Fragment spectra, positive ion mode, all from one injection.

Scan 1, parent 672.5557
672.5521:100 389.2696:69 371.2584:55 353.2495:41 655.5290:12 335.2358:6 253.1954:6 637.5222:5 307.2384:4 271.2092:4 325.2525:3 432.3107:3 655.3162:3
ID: Ion C42H74NO5+; neutral C42H70O5, RDBE 8; structure open. Retention time: 298 s.
Peak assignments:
  253.1954: C19H25+
  325.2525: C23H33O+
  335.2358: C24H31O+
  353.2495: C24H33O2+
  371.2584: C24H35O3+
  389.2696: C24H37O4+
  432.3107: C26H42NO4+
  637.5222: C42H69O4+
  655.5290: C42H71O5+
  672.5521: precursor

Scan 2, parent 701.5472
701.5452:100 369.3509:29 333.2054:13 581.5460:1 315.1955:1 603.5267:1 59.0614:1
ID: Ion formula C47H73O4+; adduct and structure open. Likely class: Steroids and steroid derivatives. (p = 0.91). Retention time: 521 s.
Peak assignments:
  315.1955: C20H27O3+
  333.2054: C20H29O4+
  369.3509: C27H45+
  701.5452: precursor

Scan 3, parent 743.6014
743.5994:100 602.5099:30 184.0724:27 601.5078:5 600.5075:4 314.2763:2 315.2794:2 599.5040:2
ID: C42H84N2O6P+; most likely C42H83N2O6P as [M+H]+. No structure assigned. (p = 0.98). Retention time: 384 s.
Peak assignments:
  184.0724: C5H15NO4P+
  600.5075: C35H71NO4P+
  743.5994: precursor

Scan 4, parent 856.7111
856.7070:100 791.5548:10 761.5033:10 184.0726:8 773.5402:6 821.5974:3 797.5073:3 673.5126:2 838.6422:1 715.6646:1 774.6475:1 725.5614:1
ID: Level 3: PC O-42:2 | C50H98NO7P | [M+H]+. Retention time: 530 s.
Peak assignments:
  184.0726: C5H15NO4P+
  673.5126: C38H74O7P+
  774.6475: C48H89NO4P+
  856.7070: precursor

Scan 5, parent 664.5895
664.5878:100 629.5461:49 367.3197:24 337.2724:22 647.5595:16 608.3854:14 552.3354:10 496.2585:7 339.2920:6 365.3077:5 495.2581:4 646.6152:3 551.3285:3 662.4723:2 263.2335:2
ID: Head-group and chain ions give diacylglycerol: DG 18:2_20:1, C41H74O5, [M+NH4]+. Retention time: 495 s.
Peak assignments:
  337.2724: C21H37O3+
  339.2920: C24H37N+•
  365.3077: C26H39N+•
  367.3197: C23H43O3+
  629.5461: C41H73O4+
  647.5595: C41H75O5+
  664.5878: precursor

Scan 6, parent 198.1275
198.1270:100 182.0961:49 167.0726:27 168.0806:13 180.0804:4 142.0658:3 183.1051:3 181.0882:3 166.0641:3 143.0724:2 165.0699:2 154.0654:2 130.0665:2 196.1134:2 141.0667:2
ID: Ion formula C14H16N+; adduct and structure open. (p = 0.91). Retention time: 66 s.
Peak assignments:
  142.0658: C10H8N+
  154.0654: C11H8N+
  168.0806: C12H10N+
  182.0961: C13H12N+
  198.1270: precursor

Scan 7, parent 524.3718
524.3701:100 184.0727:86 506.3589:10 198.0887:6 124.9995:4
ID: Ion formula C26H55NO7P+; adduct and structure open. Likely class: Glycerophospholipids. (p = 1.00). Retention time: 127 s.
Peak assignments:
  124.9995: C2H6O4P+
  184.0727: C5H15NO4P+
  198.0887: C6H17NO4P+
  506.3589: C26H53NO6P+
  524.3701: precursor

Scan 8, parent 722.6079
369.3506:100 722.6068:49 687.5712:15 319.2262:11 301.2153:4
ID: Ion formula C47H80NO4+; adduct and structure open. Likely class: Steroids and steroid derivatives. (p = 0.99). Retention time: 516 s.
Peak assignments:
  301.2153: C20H29O2+
  319.2262: C20H31O3+
  369.3506: C27H45+
  687.5712: C47H75O3+
  722.6068: precursor

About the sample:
Sample origin: Mus musculus
Material: plasma
Strain: C57BL/6
Treatment: high-fat diet plus streptozotocin
Time: 16 weeks of age
Study: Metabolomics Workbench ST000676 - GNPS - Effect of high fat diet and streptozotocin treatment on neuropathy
